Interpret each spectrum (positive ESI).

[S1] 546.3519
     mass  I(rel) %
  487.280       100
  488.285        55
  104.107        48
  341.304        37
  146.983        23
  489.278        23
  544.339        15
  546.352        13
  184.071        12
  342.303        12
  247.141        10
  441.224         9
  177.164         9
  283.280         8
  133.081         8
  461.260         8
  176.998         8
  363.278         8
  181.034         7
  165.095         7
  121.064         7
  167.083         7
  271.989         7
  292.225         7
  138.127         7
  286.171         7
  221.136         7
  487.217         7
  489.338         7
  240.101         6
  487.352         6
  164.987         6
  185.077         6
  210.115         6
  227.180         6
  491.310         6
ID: Lipid LPC 18:0 (C26H54NO7P, [M+Na]+); chains and positions are not fixed. RT = 7.4 min.
Peak formulas, by exact mass: 546.352 = C26H54NNaO7P+ (precursor) | 489.338 = C26H50O6P+ loss of H4NNaO | 487.352 = C25H53NaO5P+ loss of CHNO2 | 487.280 = C23H45NaO7P+ loss of C3H9N | 461.260 = C21H43NaO7P+ loss of C5H11N | 341.304 = C21H41O3+ | 227.180 = C17H23+ | 177.164 = C13H21+ | 146.983 = C2H5NaO4P+ | 121.064 = C8H9O+ | 104.107 = C5H14NO+

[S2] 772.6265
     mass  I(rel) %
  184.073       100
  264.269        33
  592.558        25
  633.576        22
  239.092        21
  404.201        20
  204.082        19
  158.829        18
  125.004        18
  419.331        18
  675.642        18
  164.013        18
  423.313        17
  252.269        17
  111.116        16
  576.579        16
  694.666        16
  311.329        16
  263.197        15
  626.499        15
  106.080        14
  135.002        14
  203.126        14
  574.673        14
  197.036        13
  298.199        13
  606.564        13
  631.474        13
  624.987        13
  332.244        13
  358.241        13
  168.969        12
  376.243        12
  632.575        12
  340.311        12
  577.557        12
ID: ether phosphatidylcholine; PC O-36:2; C44H86NO7P; [M+H]+. RT = 8.1 min.
Peak formulas, by exact mass: 632.575 = C37H79NO4P+ | 631.474 = C35H68O7P+ | 577.557 = C38H73O3+ | 311.329 = C21H43O+ | 298.199 = C16H28NO4+ | 264.269 = C18H34N+ | 252.269 = C17H34N+ | 204.082 = C15H10N+ | 197.036 = C9H10O3P+ | 184.073 = C5H15NO4P+ | 111.116 = C8H15+

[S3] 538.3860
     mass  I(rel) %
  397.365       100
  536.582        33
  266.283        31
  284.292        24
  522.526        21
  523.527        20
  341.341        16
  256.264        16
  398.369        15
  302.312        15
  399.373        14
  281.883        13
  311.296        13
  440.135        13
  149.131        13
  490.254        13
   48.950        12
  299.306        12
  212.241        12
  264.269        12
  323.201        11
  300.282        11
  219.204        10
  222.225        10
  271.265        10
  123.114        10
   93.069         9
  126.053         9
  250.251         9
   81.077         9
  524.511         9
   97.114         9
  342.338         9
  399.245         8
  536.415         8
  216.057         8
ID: [M+H]+ of LPE 22:0, C27H56NO7P (rule-based lipid annotation). The spectrum gives chain length, not branching or attachment site. RT = 8.7 min.
Peak formulas, by exact mass: 397.365 = C25H49O3+ | 342.338 = C21H44NO2+ | 341.341 = C22H45O2+ | 311.296 = C20H39O2+ | 284.292 = C18H38NO+ | 271.265 = C17H35O2+ | 266.283 = C18H36N+ | 264.269 = C18H34N+ | 256.264 = C16H34NO+ | 250.251 = C17H32N+ | 93.069 = C7H9+

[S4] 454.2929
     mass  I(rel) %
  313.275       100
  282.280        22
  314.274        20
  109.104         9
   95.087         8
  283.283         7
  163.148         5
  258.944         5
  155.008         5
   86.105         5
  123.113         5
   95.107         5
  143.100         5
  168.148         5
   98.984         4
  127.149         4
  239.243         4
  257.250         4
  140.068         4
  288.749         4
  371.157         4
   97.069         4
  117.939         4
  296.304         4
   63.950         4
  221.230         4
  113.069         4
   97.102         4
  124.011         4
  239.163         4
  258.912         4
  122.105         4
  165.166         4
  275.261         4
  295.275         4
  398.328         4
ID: LPE 16:0, C21H44NO7P, [M+H]+; lysophosphatidylethanolamine by its class-specific fragments. RT = 6.7 min.
Peak formulas, by exact mass: 313.275 = C19H37O3+ | 282.280 = C18H36NO+ | 257.250 = C16H33O2+ | 163.148 = C12H19+ | 127.149 = C9H19+ | 98.984 = H4O4P+

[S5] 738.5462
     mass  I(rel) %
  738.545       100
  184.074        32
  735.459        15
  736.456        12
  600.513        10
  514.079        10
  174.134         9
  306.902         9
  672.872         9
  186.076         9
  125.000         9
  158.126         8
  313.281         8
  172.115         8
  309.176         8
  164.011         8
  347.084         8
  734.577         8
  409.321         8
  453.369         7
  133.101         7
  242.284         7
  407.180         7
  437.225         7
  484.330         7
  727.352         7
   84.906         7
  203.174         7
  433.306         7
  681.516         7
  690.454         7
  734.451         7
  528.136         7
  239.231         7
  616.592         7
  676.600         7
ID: Level 3: PC O-34:5 | C42H76NO7P | [M+H]+. RT = 10.6 min.
Peak formulas, by exact mass: 738.545 = C42H77NO7P+ (precursor) | 681.516 = C40H74O6P+ loss of C2H3NO | 600.513 = C35H71NO4P+ | 433.306 = C23H46O5P+ | 242.284 = C16H36N+ | 184.074 = C5H15NO4P+ | 164.011 = C4H7NO4P+ | 133.101 = C10H13+ | 125.000 = C2H6O4P+

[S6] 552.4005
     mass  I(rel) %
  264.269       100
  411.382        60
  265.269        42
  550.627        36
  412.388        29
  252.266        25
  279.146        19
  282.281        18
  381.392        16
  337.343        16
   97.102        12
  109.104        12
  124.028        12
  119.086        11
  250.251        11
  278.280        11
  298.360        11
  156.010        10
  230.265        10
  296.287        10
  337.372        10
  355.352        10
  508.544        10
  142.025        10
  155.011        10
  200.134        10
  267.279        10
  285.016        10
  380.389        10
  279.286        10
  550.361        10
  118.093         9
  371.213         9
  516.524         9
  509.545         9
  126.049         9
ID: lysophosphatidylethanolamine; LPE 23:0; C28H58NO7P; [M+H]+. RT = 9.4 min.
Peak formulas, by exact mass: 411.382 = C26H51O3+ | 380.389 = C25H50NO+ | 282.281 = C18H36NO+ | 264.269 = C18H34N+ | 250.251 = C17H32N+ | 155.011 = C3H8O5P+ | 119.086 = C9H11+ | 97.102 = C7H13+

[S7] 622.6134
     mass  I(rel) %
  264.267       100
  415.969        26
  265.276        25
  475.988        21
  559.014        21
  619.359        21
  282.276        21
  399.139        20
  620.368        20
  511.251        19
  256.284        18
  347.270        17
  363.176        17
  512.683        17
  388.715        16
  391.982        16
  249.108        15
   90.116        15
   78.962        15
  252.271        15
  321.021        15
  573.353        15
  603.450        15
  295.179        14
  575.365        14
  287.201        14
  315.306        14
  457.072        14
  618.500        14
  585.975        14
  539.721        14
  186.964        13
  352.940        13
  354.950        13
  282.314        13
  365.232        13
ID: Head-group and chain ions give ceramide: Cer 18:1;O2/22:0, C40H79NO3, [M+H]+. RT = 10.3 min.
Peak formulas, by exact mass: 315.306 = C23H39+ | 282.314 = C19H40N+ | 264.267 = C18H34N+

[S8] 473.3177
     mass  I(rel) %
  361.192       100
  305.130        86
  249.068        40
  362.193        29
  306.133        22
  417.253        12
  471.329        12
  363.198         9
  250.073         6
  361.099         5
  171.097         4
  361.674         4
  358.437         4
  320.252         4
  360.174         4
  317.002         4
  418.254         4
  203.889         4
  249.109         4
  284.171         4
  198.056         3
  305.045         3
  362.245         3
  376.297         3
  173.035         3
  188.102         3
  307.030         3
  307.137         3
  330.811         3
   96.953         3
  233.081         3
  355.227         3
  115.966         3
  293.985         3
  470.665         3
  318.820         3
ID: Ion C29H46O3P+, likely [M+H]+ of C29H45O3P; structure open. Class: Benzene and substituted derivatives. RT = 9.8 min.
Peak formulas, by exact mass: 417.253 = C25H38O3P+ loss of C4H8 | 361.192 = C21H30O3P+ | 305.130 = C17H22O3P+ | 249.068 = C13H14O3P+
Chance of each structure for C29H45O3P [M+H]+: CC(C)(C)c1ccc(OP(C)(=O)Oc2ccc(C(C)(C)C)cc2C(C)(C)C)c(C(C)(C)C)c1 (25%) | bis(2,4-ditert-butylphenyl) methyl phosphite, COP(Oc1ccc(C(C)(C)C)cc1C(C)(C)C)Oc1ccc(C(C)(C)C)cc1C(C)(C)C (14%) | Cc1cc(C(C)(C)C)c(OP(O)Oc2ccc(C(C)(C)C)cc2C(C)(C)C)c(C(C)(C)C)c1 (11%) | not listed (50%)

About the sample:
Species named by the depositors: Homo sapiens
Instrument: maXis
Preparation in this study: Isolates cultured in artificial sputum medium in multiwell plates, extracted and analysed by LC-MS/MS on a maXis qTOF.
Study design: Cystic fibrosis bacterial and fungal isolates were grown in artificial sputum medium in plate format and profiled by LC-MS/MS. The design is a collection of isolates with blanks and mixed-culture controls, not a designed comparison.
Medium: artificial sputum medium
Material: culture
Study: CF Strains ASM Media
MassIVE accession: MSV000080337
